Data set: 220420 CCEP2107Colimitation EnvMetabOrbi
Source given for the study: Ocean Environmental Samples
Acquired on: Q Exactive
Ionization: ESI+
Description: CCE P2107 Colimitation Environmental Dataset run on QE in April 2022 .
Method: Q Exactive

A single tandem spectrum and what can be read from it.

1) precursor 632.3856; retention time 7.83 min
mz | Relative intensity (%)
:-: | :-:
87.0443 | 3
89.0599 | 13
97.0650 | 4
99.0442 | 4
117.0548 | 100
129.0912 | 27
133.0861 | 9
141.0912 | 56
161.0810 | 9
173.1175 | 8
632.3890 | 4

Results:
1 (632.3856): Ion C28H58NO14+, likely [M+NH4]+ of C28H54O14; structure open. Class: Carboxylic acids and derivatives.
Annotated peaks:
  89.0599 C4H9O2+
  97.0650 C6H9O+
  99.0442 C5H7O2+
  117.0548 C5H9O3+
  129.0912 C7H13O2+
  133.0861 C6H13O3+
  141.0912 C8H13O2+
  161.0810 C7H13O4+
  173.1175 C9H17O3+
  632.3890 C28H58NO14+ (precursor)
